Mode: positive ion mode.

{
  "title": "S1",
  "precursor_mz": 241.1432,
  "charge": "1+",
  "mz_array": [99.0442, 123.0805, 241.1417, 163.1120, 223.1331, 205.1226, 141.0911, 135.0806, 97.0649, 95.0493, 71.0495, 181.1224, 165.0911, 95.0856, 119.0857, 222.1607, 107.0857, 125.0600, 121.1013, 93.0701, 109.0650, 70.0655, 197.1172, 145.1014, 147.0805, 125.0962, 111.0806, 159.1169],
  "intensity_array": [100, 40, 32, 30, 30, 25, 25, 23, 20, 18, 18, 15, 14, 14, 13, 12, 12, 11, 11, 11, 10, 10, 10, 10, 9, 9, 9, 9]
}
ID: Formula C13H20O4 ([M+H]+), rings plus double bonds: 4. No structure assigned. Eluted at 135 s.
Assigned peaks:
  241.1417 C13H21O4+ (precursor)
  223.1331 C13H19O3+ (loss of H2O)
  205.1226 C13H17O2+ (loss of 2 H2O)
  197.1172 C11H17O3+ (loss of C2H4O)
  181.1224 C11H17O2+ (loss of C2H4O2)
  165.0911 C10H13O2+ (loss of C3H8O2)
  163.1120 C11H15O+ (loss of C2H6O3)
  159.1169 C12H15+ (loss of CH6O4)
  147.0805 C10H11O+ (loss of C3H10O3)
  145.1014 C11H13+ (loss of C2H8O4)
  141.0911 C8H13O2+ (loss of C5H8O2)
  135.0806 C9H11O+ (loss of C4H10O3)
  125.0600 C7H9O2+ (loss of C6H12O2)
  119.0857 C9H11+ (loss of C4H10O4)
  111.0806 C7H11O+ (loss of C6H10O3)
  109.0650 C7H9O+ (loss of C6H12O3)
  107.0857 C8H11+ (loss of C5H10O4)
  99.0442 C5H7O2+ (loss of C8H14O2)
  97.0649 C6H9O+ (loss of C7H12O3)
  95.0856 C7H11+ (loss of C6H10O4)
  95.0493 C6H7O+ (loss of C7H14O3)
  93.0701 C7H9+ (loss of C6H12O4)
  71.0495 C4H7O+ (loss of C9H14O3)

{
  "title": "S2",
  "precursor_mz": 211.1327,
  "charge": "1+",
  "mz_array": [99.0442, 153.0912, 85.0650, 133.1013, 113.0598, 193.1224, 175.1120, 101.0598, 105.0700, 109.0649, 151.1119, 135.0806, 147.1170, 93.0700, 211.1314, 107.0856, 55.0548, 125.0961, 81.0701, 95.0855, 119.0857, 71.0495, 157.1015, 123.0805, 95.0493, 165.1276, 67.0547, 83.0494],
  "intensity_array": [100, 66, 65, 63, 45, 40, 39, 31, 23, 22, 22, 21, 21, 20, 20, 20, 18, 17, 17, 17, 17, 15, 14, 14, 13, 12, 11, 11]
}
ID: Composition C12H19O3+; not identified further. Eluted at 138 s.
Assigned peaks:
  211.1314 C12H19O3+ (precursor)
  193.1224 C12H17O2+ (loss of H2O)
  175.1120 C12H15O+ (loss of 2 H2O)
  165.1276 C11H17O+ (loss of CH2O2)
  157.1015 C12H13+ (loss of 3 H2O)
  153.0912 C9H13O2+ (loss of C3H6O)
  151.1119 C10H15O+ (loss of C2H4O2)
  147.1170 C11H15+ (loss of CH2O2 + H2O)
  135.0806 C9H11O+ (loss of C3H8O2)
  119.0857 C9H11+ (loss of C3H8O3)
  113.0598 C6H9O2+ (loss of C6H10O)
  109.0649 C7H9O+ (loss of C5H10O2)
  107.0856 C8H11+ (loss of C4H8O3)
  105.0700 C8H9+ (loss of C4H10O3)
  101.0598 C5H9O2+ (loss of C7H10O)
  99.0442 C5H7O2+ (loss of C7H12O)
  95.0855 C7H11+ (loss of C5H8O3)
  95.0493 C6H7O+ (loss of C6H12O2)
  93.0700 C7H9+ (loss of C5H10O3)
  85.0650 C5H9O+ (loss of C7H10O2)
  83.0494 C5H7O+ (loss of C7H12O2)
  81.0701 C6H9+ (loss of C6H10O3)
  71.0495 C4H7O+ (loss of C8H12O2)
  67.0547 C5H7+ (loss of C7H12O3)
  55.0548 C4H7+ (loss of C8H12O3)

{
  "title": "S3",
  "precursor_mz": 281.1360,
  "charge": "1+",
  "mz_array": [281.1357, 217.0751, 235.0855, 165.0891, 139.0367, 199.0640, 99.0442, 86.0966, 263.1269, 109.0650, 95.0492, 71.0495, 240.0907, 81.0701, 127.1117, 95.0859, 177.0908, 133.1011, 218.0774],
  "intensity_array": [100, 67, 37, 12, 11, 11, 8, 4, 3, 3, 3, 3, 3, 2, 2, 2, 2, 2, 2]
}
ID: No confident match or formula. Eluted at 140 s.

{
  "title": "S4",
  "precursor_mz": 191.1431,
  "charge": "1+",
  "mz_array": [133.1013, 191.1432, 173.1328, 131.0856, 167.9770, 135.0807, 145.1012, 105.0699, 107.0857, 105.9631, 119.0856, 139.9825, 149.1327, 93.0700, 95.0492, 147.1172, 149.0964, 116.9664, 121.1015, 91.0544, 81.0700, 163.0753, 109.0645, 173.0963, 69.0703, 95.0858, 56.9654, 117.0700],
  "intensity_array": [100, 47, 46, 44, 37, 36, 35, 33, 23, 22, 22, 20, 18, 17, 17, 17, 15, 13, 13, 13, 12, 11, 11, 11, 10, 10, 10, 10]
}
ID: Composition C13H19O+; not identified further. Eluted at 141 s.
Assigned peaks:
  191.1432 C13H19O+ (precursor)
  173.1328 C13H17+ (loss of H2O)
  149.1327 C11H17+ (loss of C2H2O)
  149.0964 C10H13O+ (loss of C3H6)
  147.1172 C11H15+ (loss of C2H4O)
  145.1012 C11H13+ (loss of C2H6O)
  135.0807 C9H11O+ (loss of C4H8)
  131.0856 C10H11+ (loss of C3H8O)
  119.0856 C9H11+ (loss of C4H8O)
  117.0700 C9H9+ (loss of C4H10O)
  109.0645 C7H9O+ (loss of C6H10)
  107.0857 C8H11+ (loss of C5H8O)
  105.0699 C8H9+ (loss of C5H10O)
  95.0858 C7H11+ (loss of C6H8O)
  95.0492 C6H7O+ (loss of C7H12)
  93.0700 C7H9+ (loss of C6H10O)
  91.0544 C7H7+ (loss of C6H12O)
  81.0700 C6H9+ (loss of C7H10O)
  69.0703 C5H9+ (loss of C8H10O)

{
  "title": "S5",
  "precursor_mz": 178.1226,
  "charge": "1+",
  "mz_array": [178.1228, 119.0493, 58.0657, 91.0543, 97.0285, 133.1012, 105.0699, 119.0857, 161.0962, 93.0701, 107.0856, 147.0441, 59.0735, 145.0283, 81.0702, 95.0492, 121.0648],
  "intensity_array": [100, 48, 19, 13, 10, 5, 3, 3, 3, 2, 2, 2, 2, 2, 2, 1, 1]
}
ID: Composition C11H16NO+; not identified further. Eluted at 146 s.
Assigned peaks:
  178.1228 C11H16NO+ (precursor)
  161.0962 C11H13O+ (loss of NH3)
  119.0857 C9H11+ (loss of C2H5NO)
  119.0493 C8H7O+ (loss of C3H9N)
  107.0856 C8H11+ (loss of C3H5NO)
  105.0699 C8H9+ (loss of C3H7NO)
  93.0701 C7H9+ (loss of C4H7NO)
  91.0543 C7H7+ (loss of C4H9NO)
  58.0657 C3H8N+ (loss of C8H8O)
Chance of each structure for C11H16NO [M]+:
  (2-formylphenyl)methyl-trimethylazanium, C[N+](C)(C)Cc1ccccc1C=O, p=0.16
  trimethyl(phenacyl)azanium, C[N+](C)(C)CC(=O)c1ccccc1, p=0.09
  (3-formylphenyl)methyl-trimethylazanium, C[N+](C)(C)Cc1cccc(C=O)c1, p=0.06
  other, p=0.69

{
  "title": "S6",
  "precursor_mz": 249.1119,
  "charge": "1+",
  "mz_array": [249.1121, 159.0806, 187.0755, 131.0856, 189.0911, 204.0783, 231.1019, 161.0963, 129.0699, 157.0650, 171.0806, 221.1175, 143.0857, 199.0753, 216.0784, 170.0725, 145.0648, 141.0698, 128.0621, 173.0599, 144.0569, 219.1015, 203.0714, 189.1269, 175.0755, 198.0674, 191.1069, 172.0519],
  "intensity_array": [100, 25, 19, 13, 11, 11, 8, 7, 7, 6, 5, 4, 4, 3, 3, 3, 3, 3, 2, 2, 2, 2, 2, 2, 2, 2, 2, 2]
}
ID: Composition C14H17O4+; not identified further. Eluted at 147 s.
Assigned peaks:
  249.1121 C14H17O4+ (precursor)
  231.1019 C14H15O3+ (loss of H2O)
  221.1175 C13H17O3+ (loss of CO)
  219.1015 C13H15O3+ (loss of CH2O)
  216.0784 C13H12O3+•
  204.0783 C12H12O3+•
  203.0714 C12H11O3+ (loss of C2H6O)
  199.0753 C13H11O2+ (loss of CH6O2)
  191.1069 C12H15O2+ (loss of C2H2O2)
  189.0911 C12H13O2+ (loss of C2H4O2)
  187.0755 C12H11O2+ (loss of C2H6O2)
  175.0755 C11H11O2+ (loss of C3H6O2)
  173.0599 C11H9O2+ (loss of C3H8O2)
  171.0806 C12H11O+ (loss of C2H6O3)
  170.0725 C12H10O+•
  161.0963 C11H13O+ (loss of C3H4O3)
  159.0806 C11H11O+ (loss of C3H6O3)
  157.0650 C11H9O+ (loss of C3H8O3)
  145.0648 C10H9O+ (loss of C4H8O3)
  143.0857 C11H11+ (loss of C3H6O4)
  141.0698 C11H9+ (loss of C3H8O4)
  131.0856 C10H11+ (loss of C4H6O4)
  129.0699 C10H9+ (loss of C4H8O4)

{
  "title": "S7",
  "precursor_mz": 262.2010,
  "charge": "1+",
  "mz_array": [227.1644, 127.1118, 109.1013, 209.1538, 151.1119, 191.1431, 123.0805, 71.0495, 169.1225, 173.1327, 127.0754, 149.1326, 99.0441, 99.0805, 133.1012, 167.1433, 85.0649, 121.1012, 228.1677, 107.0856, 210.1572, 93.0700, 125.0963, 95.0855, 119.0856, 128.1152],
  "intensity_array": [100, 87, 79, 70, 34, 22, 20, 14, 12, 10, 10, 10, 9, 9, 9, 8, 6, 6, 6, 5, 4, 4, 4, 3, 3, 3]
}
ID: C13H28NO4+; most likely C13H24O4 as [M+NH4]+. No structure assigned. Eluted at 149 s.
Assigned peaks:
  227.1644 C13H23O3+ (loss of H2O + NH3)
  209.1538 C13H21O2+ (loss of 2 H2O + NH3)
  191.1431 C13H19O+ (loss of H9NO3)
  173.1327 C13H17+ (loss of H11NO4)
  169.1225 C10H17O2+ (loss of C3H11NO2)
  167.1433 C11H19O+ (loss of C2H9NO3)
  151.1119 C10H15O+ (loss of C3H13NO3)
  149.1326 C11H17+ (loss of C2H11NO4)
  127.1118 C8H15O+ (loss of C5H13NO3)
  127.0754 C7H11O2+ (loss of C6H17NO2)
  109.1013 C8H13+ (loss of C5H15NO4)
  107.0856 C8H11+ (loss of C5H17NO4)
  99.0805 C6H11O+ (loss of C7H17NO3)
  99.0441 C5H7O2+ (loss of C8H21NO2)
  85.0649 C5H9O+ (loss of C8H19NO3)
  71.0495 C4H7O+ (loss of C9H21NO3)
Chance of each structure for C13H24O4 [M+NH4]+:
  CC(=O)CCC(O)C1(C)CCC(C(C)(C)O)O1, p=0.11
  other, p=0.89

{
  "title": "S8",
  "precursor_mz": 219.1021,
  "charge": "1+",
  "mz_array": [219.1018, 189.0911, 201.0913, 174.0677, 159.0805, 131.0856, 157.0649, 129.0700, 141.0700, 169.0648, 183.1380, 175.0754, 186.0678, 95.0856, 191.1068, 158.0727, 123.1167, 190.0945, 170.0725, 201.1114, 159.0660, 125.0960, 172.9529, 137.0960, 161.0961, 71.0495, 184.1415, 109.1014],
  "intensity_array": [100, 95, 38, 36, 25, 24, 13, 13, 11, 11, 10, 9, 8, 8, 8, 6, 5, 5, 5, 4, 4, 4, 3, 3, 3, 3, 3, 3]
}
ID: Composition C13H15O3+; not identified further. Eluted at 153 s.
Assigned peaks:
  219.1018 C13H15O3+ (precursor)
  201.0913 C13H13O2+ (loss of H2O)
  191.1068 C12H15O2+ (loss of CO)
  189.0911 C12H13O2+ (loss of CH2O)
  175.0754 C11H11O2+ (loss of C2H4O)
  174.0677 C11H10O2+•
  169.0648 C12H9O+ (loss of CH6O2)
  159.0805 C11H11O+ (loss of C2H4O2)
  157.0649 C11H9O+ (loss of C2H6O2)
  141.0700 C11H9+ (loss of C2H6O3)
  131.0856 C10H11+ (loss of C3H4O3)
  129.0700 C10H9+ (loss of C3H6O3)
  95.0856 C7H11+ (loss of C6H4O3)

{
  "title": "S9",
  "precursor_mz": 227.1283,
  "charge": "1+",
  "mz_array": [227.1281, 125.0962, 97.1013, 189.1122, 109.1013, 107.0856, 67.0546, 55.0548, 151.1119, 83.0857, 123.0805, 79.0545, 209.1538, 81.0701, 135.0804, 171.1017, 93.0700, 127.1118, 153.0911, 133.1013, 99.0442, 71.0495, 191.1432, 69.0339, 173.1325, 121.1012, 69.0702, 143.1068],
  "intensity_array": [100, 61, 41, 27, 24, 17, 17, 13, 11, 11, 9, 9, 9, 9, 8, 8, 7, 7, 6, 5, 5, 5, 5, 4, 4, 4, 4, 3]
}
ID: Composition C12H19O4+; not identified further. Eluted at 156 s.
Assigned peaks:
  227.1281 C12H19O4+ (precursor)
  189.1122 C9H17O4+ (loss of C3H2)
  171.1017 C9H15O3+ (loss of C3H4O)
  153.0911 C9H13O2+ (loss of C3H6O2)
  151.1119 C10H15O+ (loss of C2H4O3)
  143.1068 C8H15O2+ (loss of C4H4O2)
  135.0804 C9H11O+ (loss of C3H8O3)
  127.1118 C8H15O+ (loss of C4H4O3)
  109.1013 C8H13+ (loss of C4H6O4)
  107.0856 C8H11+ (loss of C4H8O4)
  99.0442 C5H7O2+ (loss of C7H12O2)
  97.1013 C7H13+ (loss of C5H6O4)
  93.0700 C7H9+ (loss of C5H10O4)
  83.0857 C6H11+ (loss of C6H8O4)
  81.0701 C6H9+ (loss of C6H10O4)
  79.0545 C6H7+ (loss of C6H12O4)
  71.0495 C4H7O+ (loss of C8H12O3)
  69.0702 C5H9+ (loss of C7H10O4)
  69.0339 C4H5O+ (loss of C8H14O3)
  67.0546 C5H7+ (loss of C7H12O4)
  55.0548 C4H7+ (loss of C8H12O4)

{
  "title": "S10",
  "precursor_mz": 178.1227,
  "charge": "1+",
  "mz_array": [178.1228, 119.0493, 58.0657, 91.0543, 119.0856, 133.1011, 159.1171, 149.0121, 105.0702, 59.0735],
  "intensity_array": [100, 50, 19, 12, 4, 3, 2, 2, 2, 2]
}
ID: Composition C11H16NO+; not identified further. Eluted at 157 s.
Assigned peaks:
  178.1228 C11H16NO+ (precursor)
  119.0856 C9H11+ (loss of C2H5NO)
  119.0493 C8H7O+ (loss of C3H9N)
  91.0543 C7H7+ (loss of C4H9NO)
  58.0657 C3H8N+ (loss of C8H8O)
Chance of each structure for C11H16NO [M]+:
  (2-formylphenyl)methyl-trimethylazanium, C[N+](C)(C)Cc1ccccc1C=O, p=0.16
  trimethyl(phenacyl)azanium, C[N+](C)(C)CC(=O)c1ccccc1, p=0.09
  (3-formylphenyl)methyl-trimethylazanium, C[N+](C)(C)Cc1cccc(C=O)c1, p=0.06
  other, p=0.69

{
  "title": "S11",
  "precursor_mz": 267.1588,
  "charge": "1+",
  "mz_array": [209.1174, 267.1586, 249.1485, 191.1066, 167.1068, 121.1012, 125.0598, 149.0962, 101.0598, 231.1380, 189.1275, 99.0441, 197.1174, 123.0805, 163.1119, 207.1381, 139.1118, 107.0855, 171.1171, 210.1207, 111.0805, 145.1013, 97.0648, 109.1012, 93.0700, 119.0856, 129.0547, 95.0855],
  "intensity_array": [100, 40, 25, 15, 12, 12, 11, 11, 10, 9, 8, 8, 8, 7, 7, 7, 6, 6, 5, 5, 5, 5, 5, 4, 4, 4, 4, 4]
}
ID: Composition C15H23O4+; not identified further. Eluted at 161 s.
Assigned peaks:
  267.1586 C15H23O4+ (precursor)
  249.1485 C15H21O3+ (loss of H2O)
  231.1380 C15H19O2+ (loss of 2 H2O)
  209.1174 C12H17O3+ (loss of C3H6O)
  207.1381 C13H19O2+ (loss of C2H4O2)
  197.1174 C11H17O3+ (loss of C4H6O)
  191.1066 C12H15O2+ (loss of C3H8O2)
  189.1275 C13H17O+ (loss of C2H6O3)
  171.1171 C13H15+ (loss of C2H8O4)
  167.1068 C10H15O2+ (loss of C5H8O2)
  163.1119 C11H15O+ (loss of C4H8O3)
  149.0962 C10H13O+ (loss of C5H10O3)
  145.1013 C11H13+ (loss of C4H10O4)
  139.1118 C9H15O+ (loss of C6H8O3)
  129.0547 C6H9O3+ (loss of C9H14O)
  125.0598 C7H9O2+ (loss of C8H14O2)
  119.0856 C9H11+ (loss of C6H12O4)
  111.0805 C7H11O+ (loss of C8H12O3)
  109.1012 C8H13+ (loss of C7H10O4)
  107.0855 C8H11+ (loss of C7H12O4)
  101.0598 C5H9O2+ (loss of C10H14O2)
  99.0441 C5H7O2+ (loss of C10H16O2)
  97.0648 C6H9O+ (loss of C9H14O3)
  93.0700 C7H9+ (loss of C8H14O4)

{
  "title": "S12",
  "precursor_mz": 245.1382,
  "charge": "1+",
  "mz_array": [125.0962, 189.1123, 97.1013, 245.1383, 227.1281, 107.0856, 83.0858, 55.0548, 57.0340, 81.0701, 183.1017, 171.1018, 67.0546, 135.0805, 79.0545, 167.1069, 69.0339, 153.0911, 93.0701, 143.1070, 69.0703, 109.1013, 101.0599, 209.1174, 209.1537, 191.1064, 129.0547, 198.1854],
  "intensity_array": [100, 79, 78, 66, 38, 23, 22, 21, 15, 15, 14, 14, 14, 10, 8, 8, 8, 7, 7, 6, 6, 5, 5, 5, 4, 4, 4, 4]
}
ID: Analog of Diethyl 2-methyl-3-oxosuccinate (CCOC(=O)C(=O)C(C)C(=O)OCC); mass difference +42.0470, +C3H6. So [M+H]+ of C12H20O5. The link is tentative. Eluted at 161 s.
Assigned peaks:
  245.1383 C12H21O5+ (precursor)
  189.1123 C9H17O4+ (loss of C3H4O)
  171.1018 C9H15O3+ (loss of C3H6O2)
  153.0911 C9H13O2+ (loss of C3H8O3)
  135.0805 C9H11O+ (loss of C3H10O4)
  129.0547 C6H9O3+ (loss of C6H12O2)
  109.1013 C8H13+ (loss of C4H8O5)
  107.0856 C8H11+ (loss of C4H10O5)
  97.1013 C7H13+ (loss of C5H8O5)
  93.0701 C7H9+ (loss of C5H12O5)
  83.0858 C6H11+ (loss of C6H10O5)
  81.0701 C6H9+ (loss of C6H12O5)
  79.0545 C6H7+ (loss of C6H14O5)
  69.0703 C5H9+ (loss of C7H12O5)
  69.0339 C4H5O+ (loss of C8H16O4)
  67.0546 C5H7+ (loss of C7H14O5)
  57.0340 C3H5O+ (loss of C9H16O4)
  55.0548 C4H7+ (loss of C8H14O5)

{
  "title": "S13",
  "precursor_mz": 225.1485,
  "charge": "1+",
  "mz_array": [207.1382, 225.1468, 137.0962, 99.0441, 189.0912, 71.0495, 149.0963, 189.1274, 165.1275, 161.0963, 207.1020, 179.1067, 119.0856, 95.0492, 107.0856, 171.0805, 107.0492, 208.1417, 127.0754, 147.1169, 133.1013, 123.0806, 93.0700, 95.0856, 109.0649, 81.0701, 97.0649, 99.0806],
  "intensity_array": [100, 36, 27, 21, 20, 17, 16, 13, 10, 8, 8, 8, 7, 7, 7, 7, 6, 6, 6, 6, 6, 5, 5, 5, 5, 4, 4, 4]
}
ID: C13H21O3+; most likely C13H20O3 as [M+H]+. No structure assigned. Eluted at 164 s.
Assigned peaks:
  225.1468 C13H21O3+ (precursor)
  207.1382 C13H19O2+ (loss of H2O)
  189.1274 C13H17O+ (loss of 2 H2O)
  179.1067 C11H15O2+ (loss of C2H6O)
  165.1275 C11H17O+ (loss of C2H4O2)
  161.0963 C11H13O+ (loss of C2H8O2)
  149.0963 C10H13O+ (loss of C3H8O2)
  147.1169 C11H15+ (loss of C2H6O3)
  137.0962 C9H13O+ (loss of C4H8O2)
  127.0754 C7H11O2+ (loss of C6H10O)
  119.0856 C9H11+ (loss of C4H10O3)
  109.0649 C7H9O+ (loss of C6H12O2)
  107.0856 C8H11+ (loss of C5H10O3)
  107.0492 C7H7O+ (loss of C6H14O2)
  99.0806 C6H11O+ (loss of C7H10O2)
  99.0441 C5H7O2+ (loss of C8H14O)
  97.0649 C6H9O+ (loss of C7H12O2)
  95.0856 C7H11+ (loss of C6H10O3)
  95.0492 C6H7O+ (loss of C7H14O2)
  93.0700 C7H9+ (loss of C6H12O3)
  81.0701 C6H9+ (loss of C7H12O3)
  71.0495 C4H7O+ (loss of C9H14O2)

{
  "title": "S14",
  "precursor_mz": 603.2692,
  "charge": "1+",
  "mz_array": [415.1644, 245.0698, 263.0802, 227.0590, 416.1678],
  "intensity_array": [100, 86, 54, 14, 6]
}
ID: Not annotated. Eluted at 167 s.

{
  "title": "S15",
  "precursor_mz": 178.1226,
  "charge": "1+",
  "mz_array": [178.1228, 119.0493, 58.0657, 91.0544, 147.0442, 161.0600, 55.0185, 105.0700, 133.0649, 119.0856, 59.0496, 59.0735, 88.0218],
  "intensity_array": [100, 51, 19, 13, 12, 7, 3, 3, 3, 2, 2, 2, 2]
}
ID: Composition C11H16NO+; not identified further. Eluted at 168 s.
Assigned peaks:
  178.1228 C11H16NO+ (precursor)
  133.0649 C9H9O+ (loss of C2H7N)
  119.0493 C8H7O+ (loss of C3H9N)
  105.0700 C8H9+ (loss of C3H7NO)
  91.0544 C7H7+ (loss of C4H9NO)
  58.0657 C3H8N+ (loss of C8H8O)
  55.0185 C3H3O+ (loss of C8H13N)
Chance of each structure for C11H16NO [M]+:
  (2-formylphenyl)methyl-trimethylazanium, C[N+](C)(C)Cc1ccccc1C=O, p=0.16
  trimethyl(phenacyl)azanium, C[N+](C)(C)CC(=O)c1ccccc1, p=0.09
  (3-formylphenyl)methyl-trimethylazanium, C[N+](C)(C)Cc1cccc(C=O)c1, p=0.06
  other, p=0.69

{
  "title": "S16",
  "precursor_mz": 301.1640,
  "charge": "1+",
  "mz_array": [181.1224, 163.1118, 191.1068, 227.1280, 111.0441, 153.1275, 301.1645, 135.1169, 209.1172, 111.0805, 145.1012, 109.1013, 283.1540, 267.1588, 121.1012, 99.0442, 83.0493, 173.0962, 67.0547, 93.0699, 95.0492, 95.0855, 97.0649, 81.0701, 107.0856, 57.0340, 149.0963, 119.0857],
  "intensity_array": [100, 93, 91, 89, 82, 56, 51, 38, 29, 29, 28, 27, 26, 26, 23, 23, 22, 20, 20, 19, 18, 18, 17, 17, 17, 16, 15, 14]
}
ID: Tentative composition C15H25O6+. Eluted at 170 s.
Assigned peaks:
  301.1645 C15H25O6+ (precursor)
  283.1540 C15H23O5+ (loss of H2O)
  227.1280 C12H19O4+ (loss of C3H6O2)
  209.1172 C12H17O3+ (loss of C3H8O3)
  191.1068 C12H15O2+ (loss of C3H10O4)
  181.1224 C11H17O2+ (loss of C4H8O4)
  173.0962 C12H13O+ (loss of C3H12O5)
  163.1118 C11H15O+ (loss of C4H10O5)
  153.1275 C10H17O+ (loss of C5H8O5)
  149.0963 C10H13O+ (loss of C5H12O5)
  145.1012 C11H13+ (loss of C4H12O6)
  135.1169 C10H15+ (loss of C5H10O6)
  119.0857 C9H11+ (loss of C6H14O6)
  111.0805 C7H11O+ (loss of C8H14O5)
  111.0441 C6H7O2+ (loss of C9H18O4)
  109.1013 C8H13+ (loss of C7H12O6)
  107.0856 C8H11+ (loss of C7H14O6)
  99.0442 C5H7O2+
  97.0649 C6H9O+
  95.0855 C7H11+
  95.0492 C6H7O+
  93.0699 C7H9+
  83.0493 C5H7O+
  81.0701 C6H9+
  67.0547 C5H7+
  57.0340 C3H5O+

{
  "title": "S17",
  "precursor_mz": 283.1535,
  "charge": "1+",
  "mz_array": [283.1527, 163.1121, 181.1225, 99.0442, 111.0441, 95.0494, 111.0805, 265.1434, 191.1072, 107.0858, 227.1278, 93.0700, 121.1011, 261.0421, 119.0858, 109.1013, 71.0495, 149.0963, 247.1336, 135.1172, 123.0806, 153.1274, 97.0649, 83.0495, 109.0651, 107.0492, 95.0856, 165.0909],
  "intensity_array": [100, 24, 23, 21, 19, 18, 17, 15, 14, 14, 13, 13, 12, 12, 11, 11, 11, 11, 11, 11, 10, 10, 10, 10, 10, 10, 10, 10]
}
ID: Composition C15H23O5+; not identified further. Eluted at 171 s.
Assigned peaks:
  283.1527 C15H23O5+ (precursor)
  265.1434 C15H21O4+ (loss of H2O)
  247.1336 C15H19O3+ (loss of 2 H2O)
  227.1278 C12H19O4+ (loss of C3H4O)
  191.1072 C12H15O2+ (loss of C3H8O3)
  181.1225 C11H17O2+ (loss of C4H6O3)
  165.0909 C10H13O2+ (loss of C5H10O3)
  163.1121 C11H15O+ (loss of C4H8O4)
  153.1274 C10H17O+ (loss of C5H6O4)
  149.0963 C10H13O+ (loss of C5H10O4)
  135.1172 C10H15+ (loss of C5H8O5)
  119.0858 C9H11+ (loss of C6H12O5)
  111.0805 C7H11O+ (loss of C8H12O4)
  111.0441 C6H7O2+ (loss of C9H16O3)
  109.1013 C8H13+ (loss of C7H10O5)
  109.0651 C7H9O+ (loss of C8H14O4)
  107.0858 C8H11+ (loss of C7H12O5)
  107.0492 C7H7O+ (loss of C8H16O4)
  99.0442 C5H7O2+ (loss of C10H16O3)
  97.0649 C6H9O+ (loss of C9H14O4)
  95.0856 C7H11+ (loss of C8H12O5)
  95.0494 C6H7O+ (loss of C9H16O4)
  93.0700 C7H9+ (loss of C8H14O5)
  83.0495 C5H7O+
  71.0495 C4H7O+

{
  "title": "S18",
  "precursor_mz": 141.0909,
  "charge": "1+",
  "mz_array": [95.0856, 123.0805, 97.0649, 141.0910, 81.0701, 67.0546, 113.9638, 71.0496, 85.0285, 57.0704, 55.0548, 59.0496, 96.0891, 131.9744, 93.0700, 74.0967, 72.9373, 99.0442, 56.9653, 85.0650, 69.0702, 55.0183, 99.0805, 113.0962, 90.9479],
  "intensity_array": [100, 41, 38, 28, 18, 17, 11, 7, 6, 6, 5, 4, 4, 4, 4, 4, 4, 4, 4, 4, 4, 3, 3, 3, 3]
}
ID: Composition C8H13O2+; not identified further. Eluted at 172 s.
Assigned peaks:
  141.0910 C8H13O2+ (precursor)
  97.0649 C6H9O+ (loss of C2H4O)
  95.0856 C7H11+ (loss of CH2O2)
  85.0285 C4H5O2+ (loss of C4H8)
  81.0701 C6H9+ (loss of C2H4O2)
  71.0496 C4H7O+ (loss of C4H6O)
  67.0546 C5H7+ (loss of C3H6O2)
  59.0496 C3H7O+ (loss of C5H6O)
  57.0704 C4H9+ (loss of C4H4O2)
  55.0548 C4H7+ (loss of C4H6O2)

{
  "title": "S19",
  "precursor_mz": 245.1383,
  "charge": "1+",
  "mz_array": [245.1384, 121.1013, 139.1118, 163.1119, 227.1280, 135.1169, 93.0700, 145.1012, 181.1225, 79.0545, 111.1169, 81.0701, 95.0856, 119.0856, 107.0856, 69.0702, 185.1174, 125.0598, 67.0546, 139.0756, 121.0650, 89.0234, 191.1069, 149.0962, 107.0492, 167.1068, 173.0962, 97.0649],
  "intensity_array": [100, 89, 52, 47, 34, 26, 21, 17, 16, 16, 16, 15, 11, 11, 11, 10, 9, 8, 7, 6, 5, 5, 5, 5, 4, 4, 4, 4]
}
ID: C12H21O5+; most likely C12H20O5 as [M+H]+. No structure assigned. Eluted at 172 s.
Assigned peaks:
  245.1384 C12H21O5+ (precursor)
  227.1280 C12H19O4+ (loss of H2O)
  191.1069 C12H15O2+ (loss of 3 H2O)
  185.1174 C10H17O3+ (loss of C2H4O2)
  181.1225 C11H17O2+ (loss of CH2O2 + H2O)
  173.0962 C12H13O+ (loss of H8O4)
  167.1068 C10H15O2+ (loss of C2H6O3)
  163.1119 C11H15O+ (loss of CH6O4)
  149.0962 C10H13O+ (loss of C2H8O4)
  145.1012 C11H13+ (loss of CH8O5)
  139.1118 C9H15O+ (loss of C3H6O4)
  139.0756 C8H11O2+ (loss of C4H10O3)
  135.1169 C10H15+ (loss of C2H6O5)
  125.0598 C7H9O2+ (loss of C5H12O3)
  121.0650 C8H9O+ (loss of C4H12O4)
  119.0856 C9H11+ (loss of C3H10O5)
  111.1169 C8H15+ (loss of C4H6O5)
  107.0856 C8H11+ (loss of C4H10O5)
  107.0492 C7H7O+ (loss of C5H14O4)
  97.0649 C6H9O+ (loss of C6H12O4)
  95.0856 C7H11+ (loss of C5H10O5)
  93.0700 C7H9+ (loss of C5H12O5)
  89.0234 C3H5O3+ (loss of C9H16O2)
  81.0701 C6H9+ (loss of C6H12O5)
  79.0545 C6H7+ (loss of C6H14O5)
  69.0702 C5H9+ (loss of C7H12O5)
  67.0546 C5H7+ (loss of C7H14O5)
Chance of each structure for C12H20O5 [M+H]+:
  Pandangolide 1a, CC1CCCCCC(O)C(=O)C(O)CC(=O)O1, p=0.09
  6-[5-(carboxymethyl)oxolan-2-yl]hexanoic acid, O=C(O)CCCCCC1CCC(CC(=O)O)O1, p=0.05
  O=C(O)CCCCCCCC1OC(=O)CC1O, p=0.03
  other, p=0.83

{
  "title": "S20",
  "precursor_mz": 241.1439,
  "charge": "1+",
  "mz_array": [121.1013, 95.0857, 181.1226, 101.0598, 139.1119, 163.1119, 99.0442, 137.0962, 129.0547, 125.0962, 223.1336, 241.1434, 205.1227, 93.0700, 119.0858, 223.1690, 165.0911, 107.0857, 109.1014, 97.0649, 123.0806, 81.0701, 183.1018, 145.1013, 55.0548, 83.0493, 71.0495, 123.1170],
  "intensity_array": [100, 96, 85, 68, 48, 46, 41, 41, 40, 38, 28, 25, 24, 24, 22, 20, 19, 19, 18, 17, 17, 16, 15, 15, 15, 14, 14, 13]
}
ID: Composition C13H21O4+; not identified further. Eluted at 174 s.
Assigned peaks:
  241.1434 C13H21O4+ (precursor)
  223.1336 C13H19O3+ (loss of H2O)
  205.1227 C13H17O2+ (loss of 2 H2O)
  183.1018 C10H15O3+ (loss of C3H6O)
  181.1226 C11H17O2+ (loss of C2H4O2)
  165.0911 C10H13O2+ (loss of C3H8O2)
  163.1119 C11H15O+ (loss of C2H6O3)
  145.1013 C11H13+ (loss of C2H8O4)
  139.1119 C9H15O+ (loss of C4H6O3)
  137.0962 C9H13O+ (loss of C4H8O3)
  129.0547 C6H9O3+ (loss of C7H12O)
  123.1170 C9H15+ (loss of C4H6O4)
  119.0858 C9H11+ (loss of C4H10O4)
  109.1014 C8H13+ (loss of C5H8O4)
  107.0857 C8H11+ (loss of C5H10O4)
  101.0598 C5H9O2+ (loss of C8H12O2)
  99.0442 C5H7O2+ (loss of C8H14O2)
  97.0649 C6H9O+ (loss of C7H12O3)
  95.0857 C7H11+ (loss of C6H10O4)
  93.0700 C7H9+ (loss of C6H12O4)
  83.0493 C5H7O+ (loss of C8H14O3)
  81.0701 C6H9+ (loss of C7H12O4)
  71.0495 C4H7O+ (loss of C9H14O3)
  55.0548 C4H7+ (loss of C9H14O4)

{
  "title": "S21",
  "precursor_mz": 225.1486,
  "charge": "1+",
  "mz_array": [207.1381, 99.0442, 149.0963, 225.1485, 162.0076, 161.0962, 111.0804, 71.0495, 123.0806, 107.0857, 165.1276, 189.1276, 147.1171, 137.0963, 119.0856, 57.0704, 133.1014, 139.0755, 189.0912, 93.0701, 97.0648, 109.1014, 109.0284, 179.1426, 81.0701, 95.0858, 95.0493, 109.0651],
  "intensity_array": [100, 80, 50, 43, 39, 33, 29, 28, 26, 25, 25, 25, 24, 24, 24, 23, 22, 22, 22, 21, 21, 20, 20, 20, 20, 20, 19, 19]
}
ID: Composition C13H21O3+; not identified further. Eluted at 177 s.
Assigned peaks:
  225.1485 C13H21O3+ (precursor)
  207.1381 C13H19O2+ (loss of H2O)
  189.1276 C13H17O+ (loss of 2 H2O)
  179.1426 C12H19O+ (loss of CH2O2)
  165.1276 C11H17O+ (loss of C2H4O2)
  161.0962 C11H13O+ (loss of C2H8O2)
  149.0963 C10H13O+ (loss of C3H8O2)
  147.1171 C11H15+ (loss of C2H6O3)
  139.0755 C8H11O2+ (loss of C5H10O)
  137.0963 C9H13O+ (loss of C4H8O2)
  119.0856 C9H11+ (loss of C4H10O3)
  111.0804 C7H11O+ (loss of C6H10O2)
  109.1014 C8H13+ (loss of C5H8O3)
  109.0651 C7H9O+ (loss of C6H12O2)
  109.0284 C6H5O2+ (loss of C7H16O)
  107.0857 C8H11+ (loss of C5H10O3)
  99.0442 C5H7O2+ (loss of C8H14O)
  97.0648 C6H9O+ (loss of C7H12O2)
  95.0858 C7H11+ (loss of C6H10O3)
  95.0493 C6H7O+ (loss of C7H14O2)
  93.0701 C7H9+ (loss of C6H12O3)
  81.0701 C6H9+ (loss of C7H12O3)
  71.0495 C4H7O+ (loss of C9H14O2)
  57.0704 C4H9+ (loss of C9H12O3)

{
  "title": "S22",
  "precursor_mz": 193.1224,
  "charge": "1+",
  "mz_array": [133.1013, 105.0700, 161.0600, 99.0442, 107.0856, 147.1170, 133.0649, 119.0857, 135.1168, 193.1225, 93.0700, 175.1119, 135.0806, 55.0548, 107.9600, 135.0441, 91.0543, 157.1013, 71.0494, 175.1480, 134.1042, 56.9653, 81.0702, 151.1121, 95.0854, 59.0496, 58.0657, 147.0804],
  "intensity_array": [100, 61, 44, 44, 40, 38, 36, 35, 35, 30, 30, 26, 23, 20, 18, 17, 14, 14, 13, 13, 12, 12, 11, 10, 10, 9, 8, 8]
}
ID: Composition C12H17O2+; not identified further. Eluted at 178 s.
Assigned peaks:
  193.1225 C12H17O2+ (precursor)
  175.1119 C12H15O+ (loss of H2O)
  157.1013 C12H13+ (loss of 2 H2O)
  151.1121 C10H15O+ (loss of C2H2O)
  147.1170 C11H15+ (loss of CH2O2)
  147.0804 C10H11O+ (loss of C2H6O)
  135.1168 C10H15+ (loss of C2H2O2)
  135.0806 C9H11O+ (loss of C3H6O)
  135.0441 C8H7O2+ (loss of C4H10)
  133.0649 C9H9O+ (loss of C3H8O)
  119.0857 C9H11+ (loss of C3H6O2)
  107.0856 C8H11+ (loss of C4H6O2)
  105.0700 C8H9+ (loss of C4H8O2)
  99.0442 C5H7O2+ (loss of C7H10)
  95.0854 C7H11+ (loss of C5H6O2)
  93.0700 C7H9+ (loss of C5H8O2)
  91.0543 C7H7+ (loss of C5H10O2)
  81.0702 C6H9+ (loss of C6H8O2)
  71.0494 C4H7O+ (loss of C8H10O)
  59.0496 C3H7O+ (loss of C9H10O)
  55.0548 C4H7+ (loss of C8H10O2)
Chance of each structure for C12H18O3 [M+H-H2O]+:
  Jasmonic acid, CCC=CCC1C(=O)CCC1CC(=O)O, p=0.11
  other, p=0.89

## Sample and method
Organism: Homo sapiens
Instrument: Q Exactive
Preparation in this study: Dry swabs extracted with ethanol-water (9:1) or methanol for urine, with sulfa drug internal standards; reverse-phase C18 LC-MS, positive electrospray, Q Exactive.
Clinical group: healthy
Material: vagina
Method: C18 positive ESI, Q Exactive
Extract: ethanol-water (9:1)
Study: Amerindians UrbanizationGradient
Tags: feces, urine, skin, urban
